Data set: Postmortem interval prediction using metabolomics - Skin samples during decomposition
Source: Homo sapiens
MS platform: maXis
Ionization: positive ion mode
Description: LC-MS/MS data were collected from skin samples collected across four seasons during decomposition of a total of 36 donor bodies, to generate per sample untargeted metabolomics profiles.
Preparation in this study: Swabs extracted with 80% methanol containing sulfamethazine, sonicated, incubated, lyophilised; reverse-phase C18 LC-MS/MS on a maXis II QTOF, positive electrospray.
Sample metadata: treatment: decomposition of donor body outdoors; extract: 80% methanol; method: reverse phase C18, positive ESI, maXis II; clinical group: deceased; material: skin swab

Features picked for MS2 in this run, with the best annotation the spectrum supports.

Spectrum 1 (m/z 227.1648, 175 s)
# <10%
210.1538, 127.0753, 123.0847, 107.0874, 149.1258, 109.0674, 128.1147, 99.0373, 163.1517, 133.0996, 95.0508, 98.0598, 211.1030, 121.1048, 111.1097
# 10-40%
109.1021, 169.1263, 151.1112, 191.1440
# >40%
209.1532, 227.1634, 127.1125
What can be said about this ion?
Likely formula C13H22O3 ([M+H]+, ion C13H23O3+). Estimated probability 0.94.
Fragment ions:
  95.0508 C6H7O+
  109.1021 C8H13+
  127.0753 C7H11O2+
  127.1125 C8H15O+
  133.0996 C10H13+ (C3H10O3 lost)
  151.1112 C10H15O+ (C3H8O2 lost)
  191.1440 C13H19O+ (2 H2O lost)
  209.1532 C13H21O2+ (H2O lost)
  227.1634 C13H23O3+ (precursor)
Candidates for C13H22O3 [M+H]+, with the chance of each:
  0.24 6,6-dimethyl-2,5,10-undecanetrione, CC(=O)CCCC(C)(C)C(=O)CCC(C)=O
  0.76 other

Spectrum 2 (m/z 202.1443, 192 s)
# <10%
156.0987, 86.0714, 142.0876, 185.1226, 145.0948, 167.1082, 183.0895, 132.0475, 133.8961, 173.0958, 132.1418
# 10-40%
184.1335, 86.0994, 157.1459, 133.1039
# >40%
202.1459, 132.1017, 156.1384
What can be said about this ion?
Likely formula C10H19NO3 ([M+H]+, ion C10H20NO3+). Estimated probability 0.81.
Fragment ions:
  132.1017 C6H14NO2+ (C4H6O lost)
  142.0876 C7H12NO2+ (C3H8O lost)
  156.1384 C9H18NO+ (CH2O2 lost)
  167.1082 C10H15O2+ (H2O + NH3 lost)
  184.1335 C10H18NO2+ (H2O lost)
  202.1459 C10H20NO3+ (precursor)
Candidates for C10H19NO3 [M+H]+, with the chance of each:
  0.06 3-methyl-2-(2-methylpropanoylamino)pentanoic acid, CCC(C)C(NC(=O)C(C)C)C(=O)O
  0.04 C4:0 N-Acyl Leucine, CCCC(=O)NC(CC(C)C)C(=O)O
  0.90 other

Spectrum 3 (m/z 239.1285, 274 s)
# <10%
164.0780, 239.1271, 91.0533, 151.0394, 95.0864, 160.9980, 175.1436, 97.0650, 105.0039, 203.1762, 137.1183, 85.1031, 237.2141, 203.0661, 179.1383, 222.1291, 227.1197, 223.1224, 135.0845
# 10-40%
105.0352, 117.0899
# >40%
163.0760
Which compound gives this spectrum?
Likely formula C13H18O4 ([M+H]+, ion C13H19O4+). Class: Benzene and substituted derivatives. Estimated probability 0.96.
Fragment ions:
  105.0352 C7H5O+
  117.0899 C6H13O2+
  163.0760 C10H11O2+ (C3H8O2 lost)
  239.1271 C13H19O4+ (precursor)
Candidates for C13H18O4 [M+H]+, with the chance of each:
  0.30 1-(2-hydroxypropoxy)propan-2-yl benzoate, CC(O)COCC(C)OC(=O)c1ccccc1
  0.12 3-(3-hydroxypropoxy)propyl benzoate, O=C(OCCCOCCCO)c1ccccc1
  0.06 2-(2-hydroxypropoxy)propyl benzoate, CC(O)COC(C)COC(=O)c1ccccc1
  0.06 1-(1-hydroxypropan-2-yloxy)propan-2-yl benzoate, CC(CO)OCC(C)OC(=O)c1ccccc1
  0.03 2-(1-hydroxypropan-2-yloxy)propyl benzoate, CC(CO)OC(C)COC(=O)c1ccccc1
  0.43 other

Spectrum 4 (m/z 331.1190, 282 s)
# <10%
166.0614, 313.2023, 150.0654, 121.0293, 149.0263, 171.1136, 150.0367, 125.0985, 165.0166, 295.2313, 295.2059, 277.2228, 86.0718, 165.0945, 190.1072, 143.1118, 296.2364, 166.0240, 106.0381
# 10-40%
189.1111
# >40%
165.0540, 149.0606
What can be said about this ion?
Likely formula C18H18O6 ([M+H]+, ion C18H19O6+). Estimated probability 0.94.
Fragment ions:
  121.0293 C7H5O2+
  149.0606 C9H9O2+
  165.0540 C9H9O3+
Candidates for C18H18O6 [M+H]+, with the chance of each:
  0.09 O=C(OCCOCCOC(=O)c1ccc(O)cc1)c1ccccc1 (in silico)
  0.05 O=C(OCCOCCOC(=O)c1ccccc1O)c1ccccc1 (in silico)
  0.86 other

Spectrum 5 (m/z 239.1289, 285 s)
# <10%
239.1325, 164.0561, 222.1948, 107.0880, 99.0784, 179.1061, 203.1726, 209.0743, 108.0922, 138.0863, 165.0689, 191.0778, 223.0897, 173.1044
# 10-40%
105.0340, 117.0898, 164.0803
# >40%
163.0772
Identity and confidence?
Likely formula C13H18O4 ([M+H]+, ion C13H19O4+). Estimated probability 0.97.
Fragment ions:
  105.0340 C7H5O+
  117.0898 C6H13O2+
  163.0772 C10H11O2+ (C3H8O2 lost)
Candidates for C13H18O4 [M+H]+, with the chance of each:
  0.30 1-(2-hydroxypropoxy)propan-2-yl benzoate, CC(O)COCC(C)OC(=O)c1ccccc1
  0.12 3-(3-hydroxypropoxy)propyl benzoate, O=C(OCCCOCCCO)c1ccccc1
  0.06 2-(2-hydroxypropoxy)propyl benzoate, CC(O)COC(C)COC(=O)c1ccccc1
  0.06 1-(1-hydroxypropan-2-yloxy)propan-2-yl benzoate, CC(CO)OCC(C)OC(=O)c1ccccc1
  0.03 2-(1-hydroxypropan-2-yloxy)propyl benzoate, CC(CO)OC(C)COC(=O)c1ccccc1
  0.43 other

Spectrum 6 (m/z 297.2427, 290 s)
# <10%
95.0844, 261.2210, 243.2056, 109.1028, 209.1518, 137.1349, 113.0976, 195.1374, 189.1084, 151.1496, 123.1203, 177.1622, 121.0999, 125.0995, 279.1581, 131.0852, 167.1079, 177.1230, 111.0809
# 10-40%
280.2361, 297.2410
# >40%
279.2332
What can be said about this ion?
Ion formula C18H33O3+; adduct and structure open. Estimated probability 1.00.
Fragment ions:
  95.0844 C7H11+
  109.1028 C8H13+
  113.0976 C7H13O+
  195.1374 C12H19O2+
  209.1518 C13H21O2+ (C5H12O lost)
  261.2210 C18H29O+ (2 H2O lost)
  279.2332 C18H31O2+ (H2O lost)
  297.2410 C18H33O3+ (precursor)

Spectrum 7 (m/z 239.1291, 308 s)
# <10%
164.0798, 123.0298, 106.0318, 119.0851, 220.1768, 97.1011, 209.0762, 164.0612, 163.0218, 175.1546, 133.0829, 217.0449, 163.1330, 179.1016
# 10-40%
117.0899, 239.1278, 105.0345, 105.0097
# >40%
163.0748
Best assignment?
Likely formula C13H18O4 ([M+H]+, ion C13H19O4+). Estimated probability 0.95.
Fragment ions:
  97.1011 C7H13+
  105.0345 C7H5O+
  117.0899 C6H13O2+
  119.0851 C9H11+
  163.0748 C10H11O2+ (C3H8O2 lost)
  239.1278 C13H19O4+ (precursor)
Candidates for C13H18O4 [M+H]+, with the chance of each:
  0.30 1-(2-hydroxypropoxy)propan-2-yl benzoate, CC(O)COCC(C)OC(=O)c1ccccc1
  0.12 3-(3-hydroxypropoxy)propyl benzoate, O=C(OCCCOCCCO)c1ccccc1
  0.06 2-(2-hydroxypropoxy)propyl benzoate, CC(O)COC(C)COC(=O)c1ccccc1
  0.06 1-(1-hydroxypropan-2-yloxy)propan-2-yl benzoate, CC(CO)OCC(C)OC(=O)c1ccccc1
  0.03 2-(1-hydroxypropan-2-yloxy)propyl benzoate, CC(CO)OC(C)COC(=O)c1ccccc1
  0.43 other

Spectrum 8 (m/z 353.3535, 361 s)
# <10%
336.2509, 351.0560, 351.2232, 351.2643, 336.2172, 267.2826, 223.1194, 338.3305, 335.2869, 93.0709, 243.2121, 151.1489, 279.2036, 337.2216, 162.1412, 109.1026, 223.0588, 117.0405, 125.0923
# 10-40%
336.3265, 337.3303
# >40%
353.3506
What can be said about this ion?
Likely formula C22H44N2O ([M+H]+, ion C22H45N2O+). Estimated probability 0.96.
Fragment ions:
  93.0709 C7H9+
  109.1026 C8H13+
  151.1489 C11H19+
  267.2826 C17H35N2+ (C5H10O lost)
  336.3265 C22H42NO+ (NH3 lost)
  353.3506 C22H45N2O+ (precursor)

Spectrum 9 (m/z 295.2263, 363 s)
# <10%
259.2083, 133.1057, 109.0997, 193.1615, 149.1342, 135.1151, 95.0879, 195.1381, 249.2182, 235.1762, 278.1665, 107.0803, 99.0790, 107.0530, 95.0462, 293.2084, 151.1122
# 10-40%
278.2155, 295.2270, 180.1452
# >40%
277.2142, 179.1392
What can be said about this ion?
Likely formula C18H30O3 ([M+H]+, ion C18H31O3+). Estimated probability 0.98.
Fragment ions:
  99.0790 C6H11O+
  109.0997 C8H13+
  149.1342 C11H17+
  195.1381 C12H19O2+
  259.2083 C18H27O+ (2 H2O lost)
  277.2142 C18H29O2+ (H2O lost)
  295.2270 C18H31O3+ (precursor)

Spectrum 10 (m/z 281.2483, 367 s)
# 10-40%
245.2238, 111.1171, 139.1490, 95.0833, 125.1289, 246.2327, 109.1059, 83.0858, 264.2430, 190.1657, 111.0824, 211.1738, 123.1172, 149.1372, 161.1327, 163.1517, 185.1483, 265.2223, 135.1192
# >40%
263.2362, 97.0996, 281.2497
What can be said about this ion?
Ion formula C18H33O2+; adduct and structure open. Estimated probability 0.98.
Fragment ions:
  83.0858 C6H11+
  97.0996 C7H13+
  111.1171 C8H15+
  123.1172 C9H15+
  139.1490 C10H19+
  245.2238 C18H29+ (2 H2O lost)
  263.2362 C18H31O+ (H2O lost)
  281.2497 C18H33O2+ (precursor)

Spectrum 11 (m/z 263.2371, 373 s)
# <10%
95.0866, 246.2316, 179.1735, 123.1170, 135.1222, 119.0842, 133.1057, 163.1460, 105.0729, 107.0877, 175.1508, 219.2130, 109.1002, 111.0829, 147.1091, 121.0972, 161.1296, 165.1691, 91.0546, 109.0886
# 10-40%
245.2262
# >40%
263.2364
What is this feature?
Ion formula C18H31O+; adduct and structure open. Estimated probability 0.96.
Fragment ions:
  91.0546 C7H7+
  95.0866 C7H11+
  109.1002 C8H13+
  119.0842 C9H11+
  123.1170 C9H15+
  219.2130 C16H27+ (C2H4O lost)
  245.2262 C18H29+ (H2O lost)
  263.2364 C18H31O+ (precursor)

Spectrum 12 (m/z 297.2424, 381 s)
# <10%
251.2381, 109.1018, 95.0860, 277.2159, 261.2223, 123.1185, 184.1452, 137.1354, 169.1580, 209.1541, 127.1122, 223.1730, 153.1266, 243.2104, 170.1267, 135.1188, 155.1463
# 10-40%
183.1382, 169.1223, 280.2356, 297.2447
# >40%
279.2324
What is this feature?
Likely formula C18H32O3 ([M+H]+, ion C18H33O3+). Estimated probability 0.81.
Fragment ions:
  95.0860 C7H11+
  109.1018 C8H13+
  123.1185 C9H15+
  169.1223 C10H17O2+
  169.1580 C11H21O+
  183.1382 C11H19O2+
  209.1541 C13H21O2+ (C5H12O lost)
  251.2381 C17H31O+ (CH2O2 lost)
  261.2223 C18H29O+ (2 H2O lost)
  279.2324 C18H31O2+ (H2O lost)
  297.2447 C18H33O3+ (precursor)

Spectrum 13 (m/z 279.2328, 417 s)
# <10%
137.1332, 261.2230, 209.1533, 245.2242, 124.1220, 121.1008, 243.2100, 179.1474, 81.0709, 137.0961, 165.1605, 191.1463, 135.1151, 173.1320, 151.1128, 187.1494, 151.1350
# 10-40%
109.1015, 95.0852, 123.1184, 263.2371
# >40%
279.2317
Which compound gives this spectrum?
Ion formula C18H31O2+; adduct and structure open. Estimated probability 1.00.
Fragment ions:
  81.0709 C6H9+
  95.0852 C7H11+
  109.1015 C8H13+
  121.1008 C9H13+
  123.1184 C9H15+
  137.0961 C9H13O+
  137.1332 C10H17+
  151.1128 C10H15O+
  209.1533 C13H21O2+ (C5H10 lost)
  243.2100 C18H27+ (2 H2O lost)
  261.2230 C18H29O+ (H2O lost)
  279.2317 C18H31O2+ (precursor)

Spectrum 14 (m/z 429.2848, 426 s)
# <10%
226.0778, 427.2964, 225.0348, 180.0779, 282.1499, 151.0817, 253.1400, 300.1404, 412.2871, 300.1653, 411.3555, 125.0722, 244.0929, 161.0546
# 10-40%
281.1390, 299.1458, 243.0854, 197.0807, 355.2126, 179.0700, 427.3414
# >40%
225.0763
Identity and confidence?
Likely formula C23H40O7 ([M+H]+, ion C23H41O7+). Estimated probability 0.93.
Fragment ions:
  179.0700 C10H11O3+
  197.0807 C10H13O4+
  225.0763 C11H13O5+
  243.0854 C11H15O6+
  299.1458 C15H23O6+
  355.2126 C19H31O6+ (C4H10O lost)

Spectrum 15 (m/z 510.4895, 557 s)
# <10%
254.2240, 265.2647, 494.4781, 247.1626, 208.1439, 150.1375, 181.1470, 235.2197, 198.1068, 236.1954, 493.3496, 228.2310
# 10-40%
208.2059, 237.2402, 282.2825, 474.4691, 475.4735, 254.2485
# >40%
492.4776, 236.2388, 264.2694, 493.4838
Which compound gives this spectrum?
Cer 32:1;O2, C32H63NO3, [M+H]+; ceramide by its class-specific fragments.
Fragment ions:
  208.2059 C14H26N+
  228.2310 C14H30NO+
  236.2388 C16H30N+
  254.2485 C16H32NO+
  264.2694 C18H34N+
  282.2825 C18H36NO+
  474.4691 C32H60NO+ (2 H2O lost)
  492.4776 C32H62NO2+ (H2O lost)

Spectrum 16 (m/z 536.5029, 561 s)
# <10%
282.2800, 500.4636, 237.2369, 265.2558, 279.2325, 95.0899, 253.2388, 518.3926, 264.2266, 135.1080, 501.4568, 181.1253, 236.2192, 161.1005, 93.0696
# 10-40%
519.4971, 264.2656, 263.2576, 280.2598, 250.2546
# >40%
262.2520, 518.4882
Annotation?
Likely formula C34H65NO3 ([M+H]+, ion C34H66NO3+). Estimated probability 0.93.
Fragment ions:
  250.2546 C17H32N+
  262.2520 C18H32N+
  279.2325 C18H31O2+
  282.2800 C18H36NO+
  518.4882 C34H64NO2+ (H2O lost)

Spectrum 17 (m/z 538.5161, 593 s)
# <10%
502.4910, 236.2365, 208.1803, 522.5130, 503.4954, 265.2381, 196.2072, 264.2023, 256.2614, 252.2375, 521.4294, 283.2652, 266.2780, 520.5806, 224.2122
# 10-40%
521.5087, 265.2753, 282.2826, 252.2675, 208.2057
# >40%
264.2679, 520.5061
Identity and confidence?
[M+H]+ of Cer 18:1;O2/16:0, C34H67NO3 (rule-based lipid annotation).
Fragment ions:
  208.2057 C14H26N+
  236.2365 C16H30N+
  252.2675 C17H34N+
  264.2679 C18H34N+
  520.5061 C34H66NO2+ (H2O lost)
